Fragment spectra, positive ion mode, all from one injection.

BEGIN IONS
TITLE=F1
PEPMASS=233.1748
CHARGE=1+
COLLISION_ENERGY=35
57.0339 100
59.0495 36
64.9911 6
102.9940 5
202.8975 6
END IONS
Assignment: Composition C12H25O4+; not identified further. (p = 0.97). Retention time: 2.9 min.
Peaks: m/z 57.0339 C3H5O+ | m/z 59.0495 C3H7O+
Candidates, with the chance of each: CC=COC(C)COCC(C)OCC(C)O as [M+H]+ (in silico) (0.07) | Tetrapropylene glycol, CC(O)COC(C)COC(C)COC(C)CO as [M+H-H2O]+ (0.05) | CC=COCC(C)OCC(C)OCC(C)O as [M+H]+ (0.05) | 3-[3-(3-prop-2-enoxypropoxy)propoxy]propan-1-ol, C=CCOCCCOCCCOCCCO as [M+H]+ (0.04) | none of these (0.79)

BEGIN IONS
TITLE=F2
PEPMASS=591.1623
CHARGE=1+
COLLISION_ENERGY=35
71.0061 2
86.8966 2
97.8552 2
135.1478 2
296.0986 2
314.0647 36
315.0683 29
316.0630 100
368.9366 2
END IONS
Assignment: No confident match or formula. Retention time: 2.9 min.

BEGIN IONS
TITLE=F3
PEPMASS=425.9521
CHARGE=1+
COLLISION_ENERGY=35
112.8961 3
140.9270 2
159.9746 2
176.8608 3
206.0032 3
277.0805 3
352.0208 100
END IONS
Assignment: Not annotated. Retention time: 2.9 min.

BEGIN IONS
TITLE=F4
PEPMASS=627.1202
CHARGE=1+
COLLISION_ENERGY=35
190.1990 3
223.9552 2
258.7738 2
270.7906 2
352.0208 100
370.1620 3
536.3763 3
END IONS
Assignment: Unassigned. Retention time: 2.9 min.

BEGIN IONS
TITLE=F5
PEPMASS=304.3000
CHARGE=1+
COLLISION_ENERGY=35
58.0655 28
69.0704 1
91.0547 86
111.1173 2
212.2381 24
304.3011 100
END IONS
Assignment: [M]+ of C21H38N: Benzododecinium, CCCCCCCCCCCC[N+](C)(C)Cc1ccccc1, or an isomer much like it. Likely class: Benzene and substituted derivatives. (p = 0.97). Retention time: 2.9 min.
Peaks: m/z 58.0655 C3H8N+ | m/z 91.0547 C7H7+ | m/z 212.2381 C14H30N+ loss of C7H8 | m/z 304.3011 C21H38N+ (precursor)
Candidates for C21H38N [M]+, with the chance of each: Benzododecinium, CCCCCCCCCCCC[N+](C)(C)Cc1ccccc1 (0.97) | none of these (0.03)

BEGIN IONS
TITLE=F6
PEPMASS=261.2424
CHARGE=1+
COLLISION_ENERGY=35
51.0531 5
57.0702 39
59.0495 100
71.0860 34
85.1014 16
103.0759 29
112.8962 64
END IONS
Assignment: Ion C15H33O3+, likely [M+H]+ of C15H32O3; structure open. Likely class: Organooxygen compounds. (p = 0.97). Retention time: 2.9 min.
Peaks: m/z 57.0702 C4H9+ | m/z 59.0495 C3H7O+ | m/z 71.0860 C5H11+ | m/z 85.1014 C6H13+ | m/z 103.0759 C5H11O2+
Candidates for C15H32O3 [M+H]+, with the chance of each: 1-[2-(2-methoxyethoxy)ethoxy]decane, CCCCCCCCCCOCCOCCOC (0.45) | none of these (0.55)

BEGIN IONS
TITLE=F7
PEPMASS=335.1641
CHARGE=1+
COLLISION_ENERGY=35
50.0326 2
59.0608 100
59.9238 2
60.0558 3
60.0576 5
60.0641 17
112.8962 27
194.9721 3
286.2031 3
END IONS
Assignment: No confident match or formula. Retention time: 2.9 min.

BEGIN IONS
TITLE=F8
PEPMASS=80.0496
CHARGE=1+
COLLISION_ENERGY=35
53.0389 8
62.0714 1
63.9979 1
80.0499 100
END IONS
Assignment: Composition C5H6N+; not identified further. May be an in-source fragment. (p = 1.00). Retention time: 2.9 min.
Peaks: m/z 53.0389 C4H5+ loss of HCN | m/z 80.0499 C5H6N+ (precursor)

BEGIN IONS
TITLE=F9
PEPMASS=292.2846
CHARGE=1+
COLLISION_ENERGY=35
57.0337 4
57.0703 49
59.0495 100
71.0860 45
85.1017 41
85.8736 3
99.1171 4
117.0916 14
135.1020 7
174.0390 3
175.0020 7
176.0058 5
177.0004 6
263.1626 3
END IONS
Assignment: Ion C16H38NO3+, likely [M+NH4]+ of C16H34O3; structure open. (p = 0.95). Retention time: 2.9 min.
Peaks: m/z 57.0337 C3H5O+ | m/z 57.0703 C4H9+ | m/z 59.0495 C3H7O+ | m/z 71.0860 C5H11+ | m/z 85.1017 C6H13+ | m/z 117.0916 C6H13O2+ | m/z 135.1020 C6H15O3+

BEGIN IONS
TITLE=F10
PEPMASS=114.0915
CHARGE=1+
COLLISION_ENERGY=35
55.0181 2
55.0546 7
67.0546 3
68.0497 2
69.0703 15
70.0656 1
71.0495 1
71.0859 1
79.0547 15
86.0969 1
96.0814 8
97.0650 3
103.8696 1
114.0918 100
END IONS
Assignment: Composition C6H12NO+; not identified further. (p = 1.00). Retention time: 2.9 min.
Peaks: m/z 55.0181 C3H3O+ loss of C3H9N | m/z 55.0546 C4H7+ loss of C2H5NO | m/z 67.0546 C5H7+ loss of CH5NO | m/z 68.0497 C4H6N+ loss of C2H6O | m/z 69.0703 C5H9+ loss of CH3NO | m/z 70.0656 C4H8N+ loss of C2H4O | m/z 71.0495 C4H7O+ loss of C2H5N | m/z 71.0859 C5H11+ loss of HNCO | m/z 79.0547 C6H7+ loss of H2O + NH3 | m/z 86.0969 C5H12N+ loss of CO | m/z 96.0814 C6H10N+ loss of H2O | m/z 97.0650 C6H9O+ loss of NH3 | m/z 114.0918 C6H12NO+ (precursor)

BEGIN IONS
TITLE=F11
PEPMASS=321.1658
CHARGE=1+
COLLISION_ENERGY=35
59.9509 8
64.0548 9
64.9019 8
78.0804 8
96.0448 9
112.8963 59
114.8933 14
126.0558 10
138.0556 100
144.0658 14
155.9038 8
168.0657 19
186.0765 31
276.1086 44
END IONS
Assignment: Composition C13H25N2O7+; not identified further. Likely class: Organooxygen compounds. (p = 1.00). Retention time: 2.9 min.
Peaks: m/z 96.0448 C5H6NO+ | m/z 126.0558 C6H8NO2+ | m/z 138.0556 C7H8NO2+ | m/z 144.0658 C6H10NO3+ | m/z 168.0657 C8H10NO3+ | m/z 186.0765 C8H12NO4+ | m/z 276.1086 C11H18NO7+ loss of C2H7N

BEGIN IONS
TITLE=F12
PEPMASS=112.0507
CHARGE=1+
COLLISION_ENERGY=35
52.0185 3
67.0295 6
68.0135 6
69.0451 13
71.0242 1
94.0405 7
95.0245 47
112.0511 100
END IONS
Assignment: Cytosine, C4H5N3O, [M+H]+, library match (level 2). SMILES N=c1ccnc(O)[nH]1 Regioisomers cannot be ruled out by MS2. Belongs to Organoheterocyclic compounds > Diazines. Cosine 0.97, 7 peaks. Retention time: 2.9 min.
Peaks: m/z 52.0185 C3H2N+ loss of CH4N2O | m/z 67.0295 C3H3N2+ loss of CH3NO | m/z 68.0135 C3H2NO+ loss of CH4N2 | m/z 69.0451 C3H5N2+ loss of HNCO | m/z 71.0242 C2H3N2O+ loss of C2H3N | m/z 94.0405 C4H4N3+ loss of H2O | m/z 95.0245 C4H3N2O+ loss of NH3 | m/z 112.0511 C4H6N3O+ (precursor)

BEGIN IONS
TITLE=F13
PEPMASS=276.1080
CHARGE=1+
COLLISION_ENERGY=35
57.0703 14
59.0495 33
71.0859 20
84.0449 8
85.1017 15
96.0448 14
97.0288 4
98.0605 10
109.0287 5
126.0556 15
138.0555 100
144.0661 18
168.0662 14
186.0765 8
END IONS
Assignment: Composition C11H18NO7+; not identified further. (p = 1.00). Retention time: 3.0 min.
Peaks: m/z 57.0703 C4H9+ | m/z 59.0495 C3H7O+ | m/z 71.0859 C5H11+ | m/z 84.0449 C4H6NO+ | m/z 85.1017 C6H13+ | m/z 96.0448 C5H6NO+ | m/z 97.0288 C5H5O2+ | m/z 98.0605 C5H8NO+ | m/z 109.0287 C6H5O2+ | m/z 126.0556 C6H8NO2+ | m/z 138.0555 C7H8NO2+ | m/z 144.0661 C6H10NO3+ | m/z 168.0662 C8H10NO3+ | m/z 186.0765 C8H12NO4+ loss of C3H6O3

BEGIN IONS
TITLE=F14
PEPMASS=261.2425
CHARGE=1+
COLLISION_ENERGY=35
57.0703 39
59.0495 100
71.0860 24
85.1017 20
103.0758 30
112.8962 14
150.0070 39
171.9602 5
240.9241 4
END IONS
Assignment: Ion C15H33O3+, likely [M+H]+ of C15H32O3; structure open. Likely class: Organooxygen compounds. (p = 0.96). Retention time: 3.0 min.
Peaks: m/z 57.0703 C4H9+ | m/z 59.0495 C3H7O+ | m/z 71.0860 C5H11+ | m/z 85.1017 C6H13+ | m/z 103.0758 C5H11O2+
Candidates for C15H32O3 [M+H]+, with the chance of each: 1-[2-(2-methoxyethoxy)ethoxy]decane, CCCCCCCCCCOCCOCCOC (0.45) | none of these (0.55)

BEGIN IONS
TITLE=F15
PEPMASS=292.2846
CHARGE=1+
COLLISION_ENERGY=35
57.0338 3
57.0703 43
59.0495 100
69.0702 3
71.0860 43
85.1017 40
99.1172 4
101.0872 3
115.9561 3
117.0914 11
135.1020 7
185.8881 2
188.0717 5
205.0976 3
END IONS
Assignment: Ion C16H38NO3+, likely [M+NH4]+ of C16H34O3; structure open. (p = 0.95). Retention time: 3.0 min.
Peaks: m/z 57.0703 C4H9+ | m/z 59.0495 C3H7O+ | m/z 71.0860 C5H11+ | m/z 85.1017 C6H13+ | m/z 99.1172 C7H15+ | m/z 117.0914 C6H13O2+ | m/z 135.1020 C6H15O3+

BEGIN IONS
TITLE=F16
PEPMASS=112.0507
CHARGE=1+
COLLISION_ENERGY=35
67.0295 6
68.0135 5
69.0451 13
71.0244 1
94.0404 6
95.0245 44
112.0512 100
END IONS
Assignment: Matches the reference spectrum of Cytosine. Formula C4H5N3O, ion [M+H]+, structure N=c1ccnc(O)[nH]1. No standard was run, so an isomer is possible. (Diazines). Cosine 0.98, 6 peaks. Retention time: 3.0 min.
Peaks: m/z 67.0295 C3H3N2+ loss of CH3NO | m/z 68.0135 C3H2NO+ loss of CH4N2 | m/z 69.0451 C3H5N2+ loss of HNCO | m/z 71.0244 C2H3N2O+ loss of C2H3N | m/z 94.0404 C4H4N3+ loss of H2O | m/z 95.0245 C4H3N2O+ loss of NH3 | m/z 112.0512 C4H6N3O+ (precursor)

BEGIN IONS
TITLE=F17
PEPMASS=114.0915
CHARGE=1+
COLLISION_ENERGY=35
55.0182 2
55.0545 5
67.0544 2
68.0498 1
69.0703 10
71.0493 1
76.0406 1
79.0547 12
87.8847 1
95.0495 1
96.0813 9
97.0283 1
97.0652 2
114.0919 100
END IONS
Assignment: Composition C6H12NO+; not identified further. (p = 1.00). Retention time: 3.0 min.
Peaks: m/z 55.0182 C3H3O+ loss of C3H9N | m/z 55.0545 C4H7+ loss of C2H5NO | m/z 67.0544 C5H7+ loss of CH5NO | m/z 68.0498 C4H6N+ loss of C2H6O | m/z 69.0703 C5H9+ loss of CH3NO | m/z 71.0493 C4H7O+ loss of C2H5N | m/z 79.0547 C6H7+ loss of H2O + NH3 | m/z 96.0813 C6H10N+ loss of H2O | m/z 97.0652 C6H9O+ loss of NH3 | m/z 114.0919 C6H12NO+ (precursor)

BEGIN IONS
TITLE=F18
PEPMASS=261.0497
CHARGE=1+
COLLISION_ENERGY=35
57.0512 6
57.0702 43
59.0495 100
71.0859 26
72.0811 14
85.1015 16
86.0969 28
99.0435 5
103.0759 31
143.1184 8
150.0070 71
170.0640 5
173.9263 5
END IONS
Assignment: Composition C8H10KN6O2+; not identified further. Another ion of the same compound would help confirm this. (p = 0.98). Retention time: 3.0 min.
Peaks: m/z 57.0702 C4H9+ | m/z 59.0495 C3H7O+ | m/z 150.0070 C4H5KN3O+

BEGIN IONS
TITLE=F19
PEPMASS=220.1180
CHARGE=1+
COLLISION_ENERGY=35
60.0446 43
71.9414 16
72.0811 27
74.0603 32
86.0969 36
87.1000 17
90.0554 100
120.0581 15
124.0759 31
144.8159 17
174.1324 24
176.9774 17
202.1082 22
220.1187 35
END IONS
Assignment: Composition C9H18NO5+; not identified further. (p = 0.99). Retention time: 3.1 min.
Peaks: m/z 60.0446 C2H6NO+ | m/z 72.0811 C4H10N+ | m/z 74.0603 C3H8NO+ | m/z 86.0969 C5H12N+ | m/z 90.0554 C3H8NO2+ | m/z 120.0581 C8H8O+• | m/z 124.0759 C7H10NO+ loss of C2H8O4 | m/z 202.1082 C9H16NO4+ loss of H2O | m/z 220.1187 C9H18NO5+ (precursor)
Candidates for C9H17NO5 [M+H]+, with the chance of each: pantothenic acid, CC(C)(CO)C(O)C(=O)NCCC(=O)O (0.43) | none of these (0.57)

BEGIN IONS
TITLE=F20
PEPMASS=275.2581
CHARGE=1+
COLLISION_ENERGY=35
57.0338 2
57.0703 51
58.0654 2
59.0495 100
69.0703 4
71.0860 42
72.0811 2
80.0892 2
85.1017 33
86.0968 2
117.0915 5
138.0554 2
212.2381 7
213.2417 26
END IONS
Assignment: Ion C16H35O3+, likely [M+H]+ of C16H34O3; structure open. (p = 0.97). Retention time: 3.1 min.
Peaks: m/z 57.0703 C4H9+ | m/z 59.0495 C3H7O+ | m/z 71.0860 C5H11+ | m/z 85.1017 C6H13+ | m/z 117.0915 C6H13O2+
Candidates for C16H34O3 [M+H]+, with the chance of each: 1-(1-decoxypropan-2-yloxy)propan-2-ol, CCCCCCCCCCOCC(C)OCC(C)O (0.11) | CC(C)CCCC(C)CCOCC(C)OCC(C)O (in silico) (0.08) | none of these (0.81)

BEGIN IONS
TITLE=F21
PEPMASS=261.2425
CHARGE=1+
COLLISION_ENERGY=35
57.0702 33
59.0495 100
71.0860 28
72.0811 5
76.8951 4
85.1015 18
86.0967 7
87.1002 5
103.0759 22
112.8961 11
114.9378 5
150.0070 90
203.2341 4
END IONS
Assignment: Ion C15H33O3+, likely [M+H]+ of C15H32O3; structure open. (p = 0.93). Retention time: 3.1 min.
Peaks: m/z 57.0702 C4H9+ | m/z 59.0495 C3H7O+ | m/z 71.0860 C5H11+ | m/z 85.1015 C6H13+ | m/z 103.0759 C5H11O2+
Candidates for C15H32O3 [M+H]+, with the chance of each: 1-[2-(2-methoxyethoxy)ethoxy]decane, CCCCCCCCCCOCCOCCOC (0.45) | none of these (0.55)

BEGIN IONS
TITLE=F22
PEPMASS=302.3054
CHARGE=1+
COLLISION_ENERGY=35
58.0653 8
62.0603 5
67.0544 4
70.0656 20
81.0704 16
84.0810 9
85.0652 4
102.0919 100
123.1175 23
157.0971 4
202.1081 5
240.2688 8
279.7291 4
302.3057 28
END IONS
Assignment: Composition C18H40NO2+; not identified further. (p = 0.97). Retention time: 3.1 min.
Peaks: m/z 67.0544 C5H7+ | m/z 81.0704 C6H9+ | m/z 85.0652 C5H9O+ | m/z 123.1175 C9H15+ | m/z 240.2688 C16H34N+ loss of C2H6O2 | m/z 302.3057 C18H40NO2+ (precursor)

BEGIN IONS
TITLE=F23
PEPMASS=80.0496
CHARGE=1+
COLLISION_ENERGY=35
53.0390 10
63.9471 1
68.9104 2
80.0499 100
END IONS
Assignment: Composition C5H6N+; not identified further. (p = 1.00). Retention time: 3.1 min.
Peaks: m/z 53.0390 C4H5+ loss of HCN | m/z 80.0499 C5H6N+ (precursor)

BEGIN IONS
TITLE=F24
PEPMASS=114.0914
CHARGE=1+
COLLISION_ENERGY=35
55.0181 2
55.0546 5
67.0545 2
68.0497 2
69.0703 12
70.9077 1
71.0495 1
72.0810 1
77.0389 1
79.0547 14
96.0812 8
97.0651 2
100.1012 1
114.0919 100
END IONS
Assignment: Composition C6H12NO+; not identified further. (p = 1.00). Retention time: 3.1 min.
Peaks: m/z 55.0181 C3H3O+ loss of C3H9N | m/z 55.0546 C4H7+ loss of C2H5NO | m/z 67.0545 C5H7+ loss of CH5NO | m/z 68.0497 C4H6N+ loss of C2H6O | m/z 69.0703 C5H9+ loss of CH3NO | m/z 71.0495 C4H7O+ loss of C2H5N | m/z 72.0810 C4H10N+ loss of C2H2O | m/z 79.0547 C6H7+ loss of H2O + NH3 | m/z 96.0812 C6H10N+ loss of H2O | m/z 97.0651 C6H9O+ loss of NH3 | m/z 114.0919 C6H12NO+ (precursor)

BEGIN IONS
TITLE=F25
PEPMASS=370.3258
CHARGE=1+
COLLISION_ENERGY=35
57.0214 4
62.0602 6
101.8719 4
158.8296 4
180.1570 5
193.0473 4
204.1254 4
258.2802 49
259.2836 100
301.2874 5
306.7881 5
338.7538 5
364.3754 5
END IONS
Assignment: Not annotated. Retention time: 3.1 min.

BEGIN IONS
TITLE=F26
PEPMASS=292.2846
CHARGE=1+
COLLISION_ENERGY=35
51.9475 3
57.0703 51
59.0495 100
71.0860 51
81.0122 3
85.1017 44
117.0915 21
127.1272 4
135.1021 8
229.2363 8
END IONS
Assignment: Ion C16H38NO3+, likely [M+NH4]+ of C16H34O3; structure open. (p = 0.95). Retention time: 3.1 min.
Peaks: m/z 57.0703 C4H9+ | m/z 59.0495 C3H7O+ | m/z 71.0860 C5H11+ | m/z 85.1017 C6H13+ | m/z 117.0915 C6H13O2+ | m/z 135.1021 C6H15O3+

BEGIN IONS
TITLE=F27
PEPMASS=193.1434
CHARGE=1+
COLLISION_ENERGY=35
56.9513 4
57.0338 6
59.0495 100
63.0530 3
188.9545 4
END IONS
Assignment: Composition C9H21O4+; not identified further. (p = 0.98). Retention time: 3.2 min.
Peaks: m/z 57.0338 C3H5O+ | m/z 59.0495 C3H7O+
Candidates for C9H20O4 [M+H]+, with the chance of each: 2-[2-(2-hydroxypropoxy)propoxy]propan-1-ol, CC(O)COC(C)COC(C)CO (0.30) | CC(CO)OCCCOCCCO (in silico) (0.03) | none of these (0.67)

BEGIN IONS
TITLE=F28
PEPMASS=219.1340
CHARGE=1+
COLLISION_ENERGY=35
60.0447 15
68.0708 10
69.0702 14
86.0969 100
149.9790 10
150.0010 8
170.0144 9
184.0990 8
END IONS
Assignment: Composition C9H19N2O4+; not identified further. Likely class: Carboxylic acids and derivatives. (p = 0.93). Retention time: 3.2 min.
Peaks: m/z 60.0447 C2H6NO+ | m/z 69.0702 C5H9+ | m/z 86.0969 C5H12N+
Candidates for C9H18N2O4 [M+H]+, with the chance of each: isoleucylserine, CCC(C)C(N)C(=O)NC(CO)C(=O)O (0.14) | Serylleucine, CC(C)CC(NC(=O)C(N)CO)C(=O)O (0.08) | Leu-Ser, CC(C)CC(N)C(=O)NC(CO)C(=O)O (0.06) | none of these (0.72)

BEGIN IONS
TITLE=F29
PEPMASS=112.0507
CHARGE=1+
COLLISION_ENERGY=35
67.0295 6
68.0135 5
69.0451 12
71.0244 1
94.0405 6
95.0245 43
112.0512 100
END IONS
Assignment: Cytosine, C4H5N3O, [M+H]+, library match (level 2). SMILES N=c1ccnc(O)[nH]1. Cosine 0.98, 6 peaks. Retention time: 3.2 min.
Peaks: m/z 67.0295 C3H3N2+ loss of CH3NO | m/z 68.0135 C3H2NO+ loss of CH4N2 | m/z 69.0451 C3H5N2+ loss of HNCO | m/z 71.0244 C2H3N2O+ loss of C2H3N | m/z 94.0405 C4H4N3+ loss of H2O | m/z 95.0245 C4H3N2O+ loss of NH3 | m/z 112.0512 C4H6N3O+ (precursor)

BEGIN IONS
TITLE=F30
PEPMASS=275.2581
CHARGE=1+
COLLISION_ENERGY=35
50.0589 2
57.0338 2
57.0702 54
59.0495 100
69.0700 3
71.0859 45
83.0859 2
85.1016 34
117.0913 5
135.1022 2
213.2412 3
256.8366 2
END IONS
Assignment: Ion C16H35O3+, likely [M+H]+ of C16H34O3; structure open. (p = 0.99). Retention time: 3.2 min.
Peaks: m/z 57.0702 C4H9+ | m/z 59.0495 C3H7O+ | m/z 71.0859 C5H11+ | m/z 85.1016 C6H13+ | m/z 117.0913 C6H13O2+
Candidates for C16H34O3 [M+H]+, with the chance of each: 1-(1-decoxypropan-2-yloxy)propan-2-ol, CCCCCCCCCCOCC(C)OCC(C)O (0.11) | CC(C)CCCC(C)CCOCC(C)OCC(C)O (in silico) (0.08) | none of these (0.81)

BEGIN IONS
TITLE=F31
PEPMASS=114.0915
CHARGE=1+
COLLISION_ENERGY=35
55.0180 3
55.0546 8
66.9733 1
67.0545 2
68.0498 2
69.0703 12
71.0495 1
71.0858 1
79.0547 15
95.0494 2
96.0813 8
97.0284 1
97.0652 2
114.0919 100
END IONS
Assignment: Composition C6H12NO+; not identified further. (p = 1.00). Retention time: 3.2 min.
Peaks: m/z 55.0180 C3H3O+ loss of C3H9N | m/z 55.0546 C4H7+ loss of C2H5NO | m/z 67.0545 C5H7+ loss of CH5NO | m/z 68.0498 C4H6N+ loss of C2H6O | m/z 69.0703 C5H9+ loss of CH3NO | m/z 71.0495 C4H7O+ loss of C2H5N | m/z 71.0858 C5H11+ loss of HNCO | m/z 79.0547 C6H7+ loss of H2O + NH3 | m/z 96.0813 C6H10N+ loss of H2O | m/z 97.0652 C6H9O+ loss of NH3 | m/z 114.0919 C6H12NO+ (precursor)

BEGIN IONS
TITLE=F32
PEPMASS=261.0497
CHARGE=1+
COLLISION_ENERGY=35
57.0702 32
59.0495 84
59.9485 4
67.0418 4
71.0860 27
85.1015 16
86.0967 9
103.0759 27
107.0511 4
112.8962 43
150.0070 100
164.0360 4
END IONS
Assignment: Composition C8H10KN6O2+; not identified further. Another ion of the same compound would help confirm this. (p = 0.98). Retention time: 3.2 min.
Peaks: m/z 57.0702 C4H9+ | m/z 59.0495 C3H7O+ | m/z 150.0070 C4H5KN3O+

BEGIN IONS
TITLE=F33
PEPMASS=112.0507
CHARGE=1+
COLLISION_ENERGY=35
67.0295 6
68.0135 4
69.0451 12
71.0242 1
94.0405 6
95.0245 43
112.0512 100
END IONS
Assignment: C4H5N3O, seen as [M+H]+. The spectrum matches Cytosine, N=c1ccnc(O)[nH]1 (MSI level 2). Compound class: Diazines. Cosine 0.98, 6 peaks. Retention time: 3.2 min.
Peaks: m/z 67.0295 C3H3N2+ loss of CH3NO | m/z 68.0135 C3H2NO+ loss of CH4N2 | m/z 69.0451 C3H5N2+ loss of HNCO | m/z 71.0242 C2H3N2O+ loss of C2H3N | m/z 94.0405 C4H4N3+ loss of H2O | m/z 95.0245 C4H3N2O+ loss of NH3 | m/z 112.0512 C4H6N3O+ (precursor)

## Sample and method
Species: Vibrio cholerae
Acquired on: Thermo Fusion Orbitrap
Material: bacterial cells
Method: hilic pos
Strain: N16961 background
This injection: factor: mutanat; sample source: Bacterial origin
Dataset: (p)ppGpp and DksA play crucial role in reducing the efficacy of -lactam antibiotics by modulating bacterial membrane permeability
